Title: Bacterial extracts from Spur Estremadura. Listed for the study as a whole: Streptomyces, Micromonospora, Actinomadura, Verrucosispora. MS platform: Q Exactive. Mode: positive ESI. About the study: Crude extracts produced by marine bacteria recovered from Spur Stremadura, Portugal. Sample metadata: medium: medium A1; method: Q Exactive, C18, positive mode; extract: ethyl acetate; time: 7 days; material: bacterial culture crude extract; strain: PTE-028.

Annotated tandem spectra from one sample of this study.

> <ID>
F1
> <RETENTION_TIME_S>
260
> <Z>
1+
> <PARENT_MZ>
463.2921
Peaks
> (463.291,4) "C24H39N4O5+ (precursor)"
> (319.165,3)
> (303.170,100) "C17H23N2O3+"
> (243.134,5) "C11H19N2O4+"
> (227.139,8) "C11H19N2O3+"
> (204.138,35) "C13H18NO+"
> (201.123,6) "C9H17N2O3+"
> (186.113,2)
> (185.129,47) "C9H17N2O2+"
> (168.102,10) "C9H14NO2+"
> (145.134,2)
> (128.107,3)
> (120.081,7) "C8H10N+"
> (100.040,5) "C4H6NO2+"
> (91.055,6) "C7H7+"
> (90.977,5)
> (86.097,19) "C5H12N+"
> (84.082,4)
ID: Likely formula C24H38N4O5 ([M+H]+, ion C24H39N4O5+).
Structure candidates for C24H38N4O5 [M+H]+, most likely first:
CC(=O)NCCCCCN(O)C(=O)CCC(=O)NCCCCCNC(=O)Cc1ccccc1 (in silico) 10%
CC(=O)N(O)CCCCCNC(=O)CCC(=O)N(O)CCCCc1cccc(CC2CC2)n1 9%
other 81%

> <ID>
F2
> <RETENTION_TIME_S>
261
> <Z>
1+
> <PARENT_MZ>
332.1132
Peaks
> (332.113,100) "C17H18NO6+ (precursor)"
> (314.102,39) "C17H16NO5+ (H2O lost)"
> (309.156,2)
> (299.078,1)
> (296.091,2) "C17H14NO4+ (2 H2O lost)"
> (285.910,1)
> (284.092,16) "C16H14NO4+ (CH4O2 lost)"
> (282.076,1)
> (271.084,6) "C15H13NO4+•"
> (270.076,8) "C15H12NO4+ (C2H6O2 lost)"
> (267.898,2)
> (242.081,1)
> (241.073,2)
> (240.911,2)
> (222.902,1)
> (211.107,1)
> (98.984,1)
ID: Likely formula C17H17NO6 ([M+H]+, ion C17H18NO6+).

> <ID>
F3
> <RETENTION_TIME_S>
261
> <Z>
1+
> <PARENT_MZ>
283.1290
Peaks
> (283.127,83) "C13H19N2O5+ (precursor)"
> (242.077,2)
> (238.090,6)
> (183.113,31) "C9H15N2O2+"
> (168.102,9) "C9H14NO2+"
> (166.086,5) "C9H12NO2+"
> (165.102,84) "C9H13N2O+"
> (154.086,42) "C8H12NO2+"
> (149.023,3)
> (140.069,4)
> (138.091,18) "C8H12NO+"
> (137.107,11) "C8H13N2+"
> (130.049,3)
> (122.096,8) "C8H12N+"
> (120.080,4)
> (116.034,3)
> (112.040,18) "C5H6NO2+"
> (101.024,21) "C4H5O3+"
> (100.040,100) "C4H6NO2+"
> (84.081,35) "C5H10N+"
> (84.045,9) "C4H6NO+"
ID: The ion is C13H19N2O5+.

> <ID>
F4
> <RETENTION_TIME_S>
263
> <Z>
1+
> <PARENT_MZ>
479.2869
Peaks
> (319.165,63) "C17H23N2O4+"
> (243.134,8) "C11H19N2O4+"
> (220.133,11) "C13H18NO2+"
> (201.123,100) "C9H17N2O3+"
> (165.102,7) "C9H13N2O+"
> (161.129,4)
> (154.086,6) "C8H12NO2+"
> (138.091,2)
> (137.107,2)
> (102.092,18) "C5H12NO+"
> (100.040,7) "C4H6NO2+"
> (91.055,25) "C7H7+"
> (84.081,14) "C5H10N+"
ID: Likely formula C24H38N4O6 ([M+H]+, ion C24H39N4O6+).
Structure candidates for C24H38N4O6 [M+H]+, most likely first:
Terragine D, CC(=O)NCCCCCN(O)C(=O)CCC(=O)NCCCCCN(O)C(=O)Cc1ccccc1 17%
CC(=O)N(O)CCCCCNC(=O)CCC(=O)N(O)CCCCCNC(=O)Cc1ccccc1 (in silico) 5%
other 78%

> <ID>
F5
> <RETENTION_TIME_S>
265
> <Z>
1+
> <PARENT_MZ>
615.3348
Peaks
> (415.218,5) "C18H31N4O7+"
> (401.239,13)
> (283.129,5)
> (215.102,100) "C9H15N2O4+"
> (201.123,26) "C9H17N2O3+"
> (165.102,4) "C9H13N2O+"
> (154.086,3) "C8H12NO2+"
> (112.040,7) "C5H6NO2+"
> (102.092,3) "C5H12NO+"
> (100.040,21) "C4H6NO2+"
> (97.076,3)
> (84.081,5) "C5H10N+"
> (84.045,8) "C4H6NO+"
> (80.050,4)
ID: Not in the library, but it fragments like desmethylenylnocardamine (O=C1CCC(=O)N(O)CCCCCNC(=O)CCC(=O)N(O)CCCCNC(=O)CCC(=O)N(O)CCCCCN1) offset by +27.9949 = +CO. Ion C27H47N6O10+, neutral C27H46N6O10. The scaffold is a hypothesis.

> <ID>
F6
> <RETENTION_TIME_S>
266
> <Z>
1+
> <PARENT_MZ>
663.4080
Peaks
> (503.286,14) "C26H39N4O6+"
> (427.253,3)
> (385.245,16) "C18H33N4O5+"
> (361.244,28) "C16H33N4O5+"
> (345.250,40) "C16H33N4O4+"
> (319.165,11) "C17H23N2O4+"
> (303.170,100) "C17H23N2O3+"
> (283.128,3)
> (267.134,8) "C13H19N2O4+"
> (243.134,5) "C11H19N2O4+"
> (227.139,17) "C11H19N2O3+"
> (220.133,4)
> (204.138,36) "C13H18NO+"
> (201.123,62) "C9H17N2O3+"
> (186.112,4) "C9H16NO3+"
> (185.128,52) "C9H17N2O2+"
> (168.102,23) "C9H14NO2+"
> (165.102,6) "C9H13N2O+"
> (161.128,8) "C7H17N2O2+"
> (154.086,5) "C8H12NO2+"
> (145.133,11) "C7H17N2O+"
> (128.107,6) "C7H14NO+"
> (120.081,4)
> (102.092,6) "C5H12NO+"
> (100.040,10) "C4H6NO2+"
> (91.055,11) "C7H7+"
> (86.097,17) "C5H12N+"
> (84.081,14) "C5H10N+"
ID: Likely formula C33H54N6O8 ([M+H]+, ion C33H55N6O8+).
Structure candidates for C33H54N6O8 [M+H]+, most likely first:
CC(=O)NCCCCCN(O)C(=O)CCC(=O)NCCCCCN(O)C(=O)CCC(=O)NCCCCCNC(=O)Cc1ccccc1 (in silico) 10%
other 90%

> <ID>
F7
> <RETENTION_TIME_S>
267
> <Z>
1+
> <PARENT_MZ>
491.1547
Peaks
> (269.081,100) "C16H13O4+"
> (258.114,2)
> (256.098,4)
> (241.086,14) "C15H13O3+"
> (223.075,6) "C15H11O2+"
> (187.060,8) "C8H11O5+"
> (165.018,12) "C8H5O4+"
> (153.019,3)
> (127.039,6) "C6H7O3+"
> (118.087,4)
> (109.029,8) "C6H5O2+"
> (97.029,3)
> (91.055,21) "C7H7+"
> (85.029,2)
> (81.034,6) "C5H5O+"
ID: The ion is C24H27O11+.

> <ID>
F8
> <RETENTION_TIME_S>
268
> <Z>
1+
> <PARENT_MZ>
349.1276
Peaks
> (331.116,2)
> (313.107,21) "C18H17O5+ (2 H2O lost)"
> (295.096,12) "C18H15O4+ (3 H2O lost)"
> (285.112,11) "C17H17O4+ (CH2O2 + H2O lost)"
> (277.086,3)
> (267.103,14) "C17H15O3+ (CH6O4 lost)"
> (249.091,3)
> (221.096,3)
> (205.133,3)
> (203.070,5) "C12H11O3+"
> (185.060,28) "C12H9O2+"
> (181.049,43) "C9H9O4+"
> (161.060,7) "C10H9O2+"
> (158.118,2)
> (157.065,17) "C11H9O+"
> (153.055,22) "C8H9O3+"
> (143.049,4)
> (133.101,9) "C10H13+"
> (133.065,10) "C9H9O+"
> (131.086,2)
> (129.070,4)
> (129.055,16) "C6H9O3+"
> (127.039,2)
> (125.023,2)
> (111.044,100) "C6H7O2+"
> (107.049,30) "C7H7O+"
> (105.070,73) "C8H9+"
> (91.055,52) "C7H7+"
ID: Best ion formula, uncertain: C18H21O7+.

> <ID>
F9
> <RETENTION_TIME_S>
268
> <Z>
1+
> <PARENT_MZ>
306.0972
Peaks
> (261.160,3)
> (247.060,100) "C13H11O5+ (C2H5NO lost)"
> (235.060,6) "C12H11O5+ (C3H5NO lost)"
> (217.049,27) "C12H9O4+ (C3H7NO2 lost)"
> (161.059,2)
> (126.091,17) "C7H12NO+"
> (84.081,6) "C5H10N+"
> (83.013,3)
ID: Best ion formula, uncertain: C15H16NO6+.

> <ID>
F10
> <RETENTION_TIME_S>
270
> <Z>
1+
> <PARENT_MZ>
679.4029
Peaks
> (519.281,8) "C26H39N4O7+"
> (401.239,5) "C18H33N4O6+"
> (361.244,28) "C16H33N4O5+"
> (319.165,39)
> (283.129,2)
> (243.134,4) "C11H19N2O4+"
> (220.133,6) "C13H18NO2+"
> (201.123,100) "C9H17N2O3+"
> (183.113,4)
> (168.102,2)
> (165.102,8) "C9H13N2O+"
> (161.129,8) "C7H17N2O2+"
> (154.086,7) "C8H12NO2+"
> (138.091,3)
> (137.107,2)
> (102.092,12) "C5H12NO+"
> (100.040,10) "C4H6NO2+"
> (91.055,16) "C7H7+"
> (84.081,15) "C5H10N+"
ID: Likely formula C33H54N6O9 ([M+H]+, ion C33H55N6O9+).
Structure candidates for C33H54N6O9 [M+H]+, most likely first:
CC(=O)N(O)CCCCCNC(=O)CCC(=O)N(O)CCCCCNC(=O)CCC(=O)N(O)CCCCCNC(=O)Cc1ccccc1 23%
CC(=O)NCCCCCN(O)C(=O)CCC(=O)NCCCCCN(O)C(=O)CCC(=O)NCCCCCN(O)C(=O)Cc1ccccc1 (in silico) 3%
other 74%

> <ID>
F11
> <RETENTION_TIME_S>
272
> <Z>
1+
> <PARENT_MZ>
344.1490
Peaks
> (299.088,3)
> (180.048,11)
> (177.055,100) "C10H9O3+"
> (151.075,5) "C9H11O2+"
> (145.028,29) "C9H5O2+"
> (117.034,3) "C8H5O+"
> (98.985,5)
ID: Tentative: n-feruloyl-3-methoxytyramine (C19H21NO5, [M+H]+), COc1cc(C=CC(O)=NCCc2ccc(O)c(OC)c2)ccc1O, or a close isomer.

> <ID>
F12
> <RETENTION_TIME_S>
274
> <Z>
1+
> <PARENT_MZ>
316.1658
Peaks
> (316.165,80) "C17H22N3O3+ (precursor)"
> (299.139,100) "C17H19N2O3+ (NH3 lost)"
> (298.156,9) "C17H20N3O2+ (H2O lost)"
> (271.167,6)
> (252.121,12)
> (224.165,11)
> (209.079,13) "C9H11N3O3+•"
> (208.075,3)
> (200.107,67) "C13H14NO+"
> (183.112,4) "C9H15N2O2+"
> (182.154,4)
> (172.076,24) "C11H10NO+"
> (149.023,2)
> (147.116,3)
> (134.060,64) "C8H8NO+"
> (121.065,2)
> (120.045,3)
ID: Likely formula C17H21N3O3 ([M+H]+, ion C17H22N3O3+).
